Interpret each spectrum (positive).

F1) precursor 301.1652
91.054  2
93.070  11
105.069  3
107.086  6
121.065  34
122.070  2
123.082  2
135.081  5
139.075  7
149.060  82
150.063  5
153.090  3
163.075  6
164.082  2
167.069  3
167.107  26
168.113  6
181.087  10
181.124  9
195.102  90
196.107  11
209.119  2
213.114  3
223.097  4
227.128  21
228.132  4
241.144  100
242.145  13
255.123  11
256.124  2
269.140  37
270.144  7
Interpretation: C15H25O6+; most likely C15H24O6 as [M+H]+. No structure assigned. Elutes at 348 s.
Assigned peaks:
93.070: C7H9+
107.086: C8H11+
121.065: C8H9O+
135.081: C9H11O+
139.075: C8H11O2+
149.060: C9H9O2+
163.075: C10H11O2+
167.107: C10H15O2+
181.087: C10H13O3+
195.102: C11H15O3+
227.128: C12H19O4+
241.144: C13H21O4+
255.123: C13H19O5+

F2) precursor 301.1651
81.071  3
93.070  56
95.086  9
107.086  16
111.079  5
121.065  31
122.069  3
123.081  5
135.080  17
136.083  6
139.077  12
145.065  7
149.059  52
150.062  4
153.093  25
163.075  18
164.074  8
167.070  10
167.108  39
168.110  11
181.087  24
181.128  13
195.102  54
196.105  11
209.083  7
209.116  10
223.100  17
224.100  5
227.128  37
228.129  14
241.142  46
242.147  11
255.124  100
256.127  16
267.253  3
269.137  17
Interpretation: C15H25O6+; most likely C15H24O6 as [M+H]+. No structure assigned. Elutes at 351 s.
Assigned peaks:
93.070: C7H9+
95.086: C7H11+
107.086: C8H11+
121.065: C8H9O+
123.081: C8H11O+
145.065: C10H9O+
149.059: C9H9O2+
163.075: C10H11O2+
167.070: C9H11O3+
167.108: C10H15O2+
181.087: C10H13O3+
195.102: C11H15O3+
227.128: C12H19O4+
255.124: C13H19O5+

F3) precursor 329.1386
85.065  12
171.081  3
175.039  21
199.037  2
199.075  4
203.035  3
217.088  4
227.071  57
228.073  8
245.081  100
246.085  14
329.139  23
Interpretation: Ion formula C19H21O5+; adduct and structure open. Elutes at 351 s.
Assigned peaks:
85.065: C5H9O+
175.039: C10H7O3+
199.075: C13H11O2+
227.071: C14H11O3+
245.081: C14H13O4+
329.139: precursor

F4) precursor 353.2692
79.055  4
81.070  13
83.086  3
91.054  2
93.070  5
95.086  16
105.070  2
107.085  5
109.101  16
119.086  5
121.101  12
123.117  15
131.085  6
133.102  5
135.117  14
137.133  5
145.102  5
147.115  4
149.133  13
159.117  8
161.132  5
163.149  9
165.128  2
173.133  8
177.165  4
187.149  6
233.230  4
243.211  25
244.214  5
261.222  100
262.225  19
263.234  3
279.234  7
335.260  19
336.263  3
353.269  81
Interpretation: Ion formula C21H37O4+; adduct and structure open. Elutes at 370 s.
Assigned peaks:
81.070: C6H9+
93.070: C7H9+
95.086: C7H11+
107.085: C8H11+
109.101: C8H13+
119.086: C9H11+
121.101: C9H13+
123.117: C9H15+
131.085: C10H11+
133.102: C10H13+
135.117: C10H15+
137.133: C10H17+
149.133: C11H17+
159.117: C12H15+
163.149: C12H19+
173.133: C13H17+
243.211: C18H27+
261.222: C18H29O+
353.269: precursor

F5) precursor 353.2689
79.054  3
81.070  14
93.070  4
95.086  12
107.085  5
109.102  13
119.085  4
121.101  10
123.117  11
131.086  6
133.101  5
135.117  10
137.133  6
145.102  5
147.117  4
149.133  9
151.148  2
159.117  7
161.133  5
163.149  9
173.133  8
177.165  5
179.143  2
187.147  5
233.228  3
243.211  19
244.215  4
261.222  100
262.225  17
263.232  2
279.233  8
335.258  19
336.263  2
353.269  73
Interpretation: Ion formula C21H37O4+; adduct and structure open. Likely class: Fatty Acyls. Elutes at 371 s.
Assigned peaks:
81.070: C6H9+
93.070: C7H9+
95.086: C7H11+
107.085: C8H11+
109.102: C8H13+
121.101: C9H13+
123.117: C9H15+
131.086: C10H11+
133.101: C10H13+
135.117: C10H15+
137.133: C10H17+
145.102: C11H13+
147.117: C11H15+
149.133: C11H17+
159.117: C12H15+
161.133: C12H17+
173.133: C13H17+
177.165: C13H21+
187.147: C14H19+
243.211: C18H27+
261.222: C18H29O+
279.233: C18H31O2+
335.258: C21H35O3+
353.269: precursor

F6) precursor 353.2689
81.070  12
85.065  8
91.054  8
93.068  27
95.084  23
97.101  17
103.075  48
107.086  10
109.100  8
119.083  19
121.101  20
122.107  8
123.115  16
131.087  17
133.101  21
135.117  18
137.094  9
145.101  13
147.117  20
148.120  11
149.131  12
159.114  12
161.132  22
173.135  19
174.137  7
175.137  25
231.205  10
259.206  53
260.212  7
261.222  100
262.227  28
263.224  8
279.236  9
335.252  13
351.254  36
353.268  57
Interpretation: Ion formula C21H37O4+; adduct and structure open. Elutes at 373 s.
Assigned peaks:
81.070: C6H9+
85.065: C5H9O+
91.054: C7H7+
97.101: C7H13+
103.075: C5H11O2+
107.086: C8H11+
121.101: C9H13+
133.101: C10H13+
135.117: C10H15+
145.101: C11H13+
147.117: C11H15+
161.132: C12H17+
259.206: C18H27O+
261.222: C18H29O+
353.268: precursor

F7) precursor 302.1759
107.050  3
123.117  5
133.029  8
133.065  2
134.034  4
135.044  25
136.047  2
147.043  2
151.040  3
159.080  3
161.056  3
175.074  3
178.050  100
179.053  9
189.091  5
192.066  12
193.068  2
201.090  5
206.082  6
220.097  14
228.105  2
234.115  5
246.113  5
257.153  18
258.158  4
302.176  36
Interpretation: C18H24NO3+; most likely C18H23NO3 as [M+H]+. No structure assigned. Elutes at 398 s.
Assigned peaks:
123.117: C9H15+
133.029: C8H5O2+
135.044: C8H7O2+
178.050: C9H8NO3+
189.091: C12H13O2+
192.066: C10H10NO3+
201.090: C13H13O2+
206.082: C11H12NO3+
220.097: C12H14NO3+
246.113: C14H16NO3+
257.153: C17H21O2+
302.176: precursor

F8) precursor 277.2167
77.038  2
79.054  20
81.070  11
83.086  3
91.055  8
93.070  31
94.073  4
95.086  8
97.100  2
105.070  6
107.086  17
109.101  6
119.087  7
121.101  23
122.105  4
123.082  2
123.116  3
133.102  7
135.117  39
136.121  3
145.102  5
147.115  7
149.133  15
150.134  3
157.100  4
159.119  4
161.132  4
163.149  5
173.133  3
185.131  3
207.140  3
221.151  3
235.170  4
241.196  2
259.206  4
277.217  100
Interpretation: Ion formula C18H29O2+; adduct and structure open. Elutes at 400 s.
Assigned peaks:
77.038: C6H5+
79.054: C6H7+
81.070: C6H9+
83.086: C6H11+
91.055: C7H7+
93.070: C7H9+
95.086: C7H11+
105.070: C8H9+
107.086: C8H11+
109.101: C8H13+
121.101: C9H13+
133.102: C10H13+
135.117: C10H15+
145.102: C11H13+
149.133: C11H17+
161.132: C12H17+
163.149: C12H19+
173.133: C13H17+
235.170: C15H23O2+
241.196: C18H25+
259.206: C18H27O+
277.217: precursor

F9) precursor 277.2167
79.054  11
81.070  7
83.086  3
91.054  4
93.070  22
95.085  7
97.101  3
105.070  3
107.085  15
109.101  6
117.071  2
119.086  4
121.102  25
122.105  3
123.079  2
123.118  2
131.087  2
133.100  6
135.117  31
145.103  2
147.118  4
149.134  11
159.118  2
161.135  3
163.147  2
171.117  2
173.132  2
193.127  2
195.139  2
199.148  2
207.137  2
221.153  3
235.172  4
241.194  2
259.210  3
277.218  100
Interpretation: Ion formula C18H29O2+; adduct and structure open. Elutes at 401 s.
Assigned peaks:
79.054: C6H7+
81.070: C6H9+
83.086: C6H11+
91.054: C7H7+
93.070: C7H9+
95.085: C7H11+
97.101: C7H13+
105.070: C8H9+
107.085: C8H11+
109.101: C8H13+
117.071: C9H9+
119.086: C9H11+
121.102: C9H13+
135.117: C10H15+
147.118: C11H15+
159.118: C12H15+
163.147: C12H19+
173.132: C13H17+
199.148: C15H19+
221.153: C14H21O2+
277.218: precursor

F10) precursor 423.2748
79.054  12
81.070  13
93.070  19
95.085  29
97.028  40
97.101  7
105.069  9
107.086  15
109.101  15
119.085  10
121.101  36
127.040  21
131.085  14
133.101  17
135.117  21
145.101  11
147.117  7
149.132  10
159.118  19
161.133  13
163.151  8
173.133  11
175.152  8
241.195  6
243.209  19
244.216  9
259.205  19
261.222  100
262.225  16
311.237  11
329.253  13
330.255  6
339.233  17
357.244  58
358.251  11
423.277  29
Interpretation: Ion formula C24H39O6+; adduct and structure open. Elutes at 401 s.
Assigned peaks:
79.054: C6H7+
81.070: C6H9+
93.070: C7H9+
95.085: C7H11+
97.028: C5H5O2+
97.101: C7H13+
107.086: C8H11+
109.101: C8H13+
119.085: C9H11+
121.101: C9H13+
127.040: C6H7O3+
131.085: C10H11+
133.101: C10H13+
135.117: C10H15+
145.101: C11H13+
147.117: C11H15+
149.132: C11H17+
159.118: C12H15+
161.133: C12H17+
173.133: C13H17+
241.195: C18H25+
259.205: C18H27O+
261.222: C18H29O+
311.237: C22H31O+
339.233: C23H31O2+
357.244: C23H33O3+
358.251: C23H34O3+•
423.277: precursor

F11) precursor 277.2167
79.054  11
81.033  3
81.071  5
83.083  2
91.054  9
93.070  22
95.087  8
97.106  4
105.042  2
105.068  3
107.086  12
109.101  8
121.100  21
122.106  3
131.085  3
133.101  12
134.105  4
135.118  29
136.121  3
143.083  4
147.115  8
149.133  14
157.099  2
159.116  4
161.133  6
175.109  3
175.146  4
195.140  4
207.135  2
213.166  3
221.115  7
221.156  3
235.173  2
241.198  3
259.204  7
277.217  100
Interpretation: Ion formula C18H29O2+; adduct and structure open. Elutes at 404 s.
Assigned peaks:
79.054: C6H7+
81.033: C5H5O+
81.071: C6H9+
91.054: C7H7+
93.070: C7H9+
107.086: C8H11+
109.101: C8H13+
121.100: C9H13+
131.085: C10H11+
133.101: C10H13+
135.118: C10H15+
149.133: C11H17+
161.133: C12H17+
277.217: precursor

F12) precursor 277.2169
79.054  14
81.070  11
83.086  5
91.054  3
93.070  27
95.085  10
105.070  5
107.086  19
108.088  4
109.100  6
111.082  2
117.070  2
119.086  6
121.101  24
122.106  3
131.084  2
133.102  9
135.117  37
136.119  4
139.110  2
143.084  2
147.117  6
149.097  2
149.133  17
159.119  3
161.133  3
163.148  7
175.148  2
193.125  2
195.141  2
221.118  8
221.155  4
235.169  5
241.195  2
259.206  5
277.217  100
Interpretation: Ion formula C18H29O2+; adduct and structure open. Elutes at 404 s.
Assigned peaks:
79.054: C6H7+
81.070: C6H9+
83.086: C6H11+
91.054: C7H7+
93.070: C7H9+
95.085: C7H11+
105.070: C8H9+
107.086: C8H11+
109.100: C8H13+
117.070: C9H9+
119.086: C9H11+
121.101: C9H13+
133.102: C10H13+
135.117: C10H15+
147.117: C11H15+
149.097: C10H13O+
149.133: C11H17+
161.133: C12H17+
163.148: C12H19+
175.148: C13H19+
235.169: C15H23O2+
241.195: C18H25+
259.206: C18H27O+
277.217: precursor

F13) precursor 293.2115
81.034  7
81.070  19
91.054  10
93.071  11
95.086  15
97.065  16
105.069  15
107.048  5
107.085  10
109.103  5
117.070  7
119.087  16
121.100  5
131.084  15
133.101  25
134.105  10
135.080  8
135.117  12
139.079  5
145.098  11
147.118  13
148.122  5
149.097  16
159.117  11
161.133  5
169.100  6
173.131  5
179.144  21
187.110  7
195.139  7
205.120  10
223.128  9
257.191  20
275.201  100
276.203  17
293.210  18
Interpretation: Ion formula C18H29O3+; adduct and structure open. Elutes at 419 s.
Assigned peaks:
81.034: C5H5O+
81.070: C6H9+
91.054: C7H7+
93.071: C7H9+
95.086: C7H11+
97.065: C6H9O+
105.069: C8H9+
107.085: C8H11+
117.070: C9H9+
133.101: C10H13+
135.080: C9H11O+
135.117: C10H15+
159.117: C12H15+
161.133: C12H17+
179.144: C12H19O+
195.139: C12H19O2+
257.191: C18H25O+
275.201: C18H27O2+
293.210: precursor

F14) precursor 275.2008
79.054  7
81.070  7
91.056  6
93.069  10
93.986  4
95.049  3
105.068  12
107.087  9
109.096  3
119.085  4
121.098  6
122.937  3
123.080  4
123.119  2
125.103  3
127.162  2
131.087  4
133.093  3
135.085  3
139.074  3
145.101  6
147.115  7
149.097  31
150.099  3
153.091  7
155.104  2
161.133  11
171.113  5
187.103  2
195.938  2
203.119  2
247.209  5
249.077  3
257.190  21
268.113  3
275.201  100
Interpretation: Ion formula C18H27O2+; adduct and structure open. Elutes at 421 s.
Assigned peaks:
79.054: C6H7+
81.070: C6H9+
93.069: C7H9+
95.049: C6H7O+
123.080: C8H11O+
131.087: C10H11+
145.101: C11H13+
149.097: C10H13O+
153.091: C9H13O2+
161.133: C12H17+
257.190: C18H25O+
275.201: precursor

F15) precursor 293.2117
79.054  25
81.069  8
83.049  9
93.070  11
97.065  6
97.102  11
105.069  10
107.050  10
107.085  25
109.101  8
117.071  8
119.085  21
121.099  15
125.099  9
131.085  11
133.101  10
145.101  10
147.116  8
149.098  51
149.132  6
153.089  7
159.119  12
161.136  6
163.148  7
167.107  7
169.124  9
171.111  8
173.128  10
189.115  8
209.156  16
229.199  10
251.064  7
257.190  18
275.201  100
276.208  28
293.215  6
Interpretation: Ion formula C18H29O3+; adduct and structure open. Elutes at 422 s.
Assigned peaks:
79.054: C6H7+
81.069: C6H9+
83.049: C5H7O+
93.070: C7H9+
97.065: C6H9O+
97.102: C7H13+
107.085: C8H11+
109.101: C8H13+
117.071: C9H9+
119.085: C9H11+
131.085: C10H11+
133.101: C10H13+
145.101: C11H13+
149.132: C11H17+
163.148: C12H19+
167.107: C10H15O2+
257.190: C18H25O+
275.201: C18H27O2+
276.208: C18H28O2+•

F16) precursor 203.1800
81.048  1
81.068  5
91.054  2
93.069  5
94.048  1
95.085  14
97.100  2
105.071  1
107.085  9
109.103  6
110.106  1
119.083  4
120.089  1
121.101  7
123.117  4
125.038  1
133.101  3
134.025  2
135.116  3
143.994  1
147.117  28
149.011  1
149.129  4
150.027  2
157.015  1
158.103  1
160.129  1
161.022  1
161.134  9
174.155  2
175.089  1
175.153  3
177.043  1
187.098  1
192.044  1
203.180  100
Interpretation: Ion formula C15H23+; adduct and structure open. Elutes at 424 s.
Assigned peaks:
91.054: C7H7+
93.069: C7H9+
95.085: C7H11+
97.100: C7H13+
107.085: C8H11+
121.101: C9H13+
123.117: C9H15+
133.101: C10H13+
147.117: C11H15+
203.180: precursor

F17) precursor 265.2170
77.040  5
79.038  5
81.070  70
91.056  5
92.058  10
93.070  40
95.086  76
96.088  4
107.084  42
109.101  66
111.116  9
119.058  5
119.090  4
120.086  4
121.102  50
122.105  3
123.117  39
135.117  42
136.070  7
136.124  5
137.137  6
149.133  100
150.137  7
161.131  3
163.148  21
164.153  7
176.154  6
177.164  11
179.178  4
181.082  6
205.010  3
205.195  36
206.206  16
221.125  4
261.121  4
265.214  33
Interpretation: Ion formula C17H29O2+; adduct and structure open. Elutes at 431 s.
Assigned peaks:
81.070: C6H9+
93.070: C7H9+
95.086: C7H11+
109.101: C8H13+
111.116: C8H15+
121.102: C9H13+
123.117: C9H15+
135.117: C10H15+
149.133: C11H17+
163.148: C12H19+
177.164: C13H21+
205.195: C15H25+
265.214: precursor

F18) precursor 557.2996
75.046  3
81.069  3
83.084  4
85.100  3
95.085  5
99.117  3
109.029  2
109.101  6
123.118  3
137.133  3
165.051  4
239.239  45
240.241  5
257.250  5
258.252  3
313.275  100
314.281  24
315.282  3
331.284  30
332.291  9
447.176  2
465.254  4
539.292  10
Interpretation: C25H49O11S+; most likely C25H48O11S as [M+H]+. No structure assigned. Elutes at 431 s.
Assigned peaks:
95.085: C7H11+
109.101: C8H13+
313.275: C19H37O3+
331.284: C19H39O4+

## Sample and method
Sample origin: Citrus sinensis
Mass spectrometer: maXis 4G
Study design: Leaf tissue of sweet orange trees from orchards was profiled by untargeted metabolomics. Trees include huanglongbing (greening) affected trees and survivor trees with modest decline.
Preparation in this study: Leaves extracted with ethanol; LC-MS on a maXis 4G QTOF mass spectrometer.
Extract: ethanol
Method: maXis 4G LC-MS
Material: leaf
Dataset: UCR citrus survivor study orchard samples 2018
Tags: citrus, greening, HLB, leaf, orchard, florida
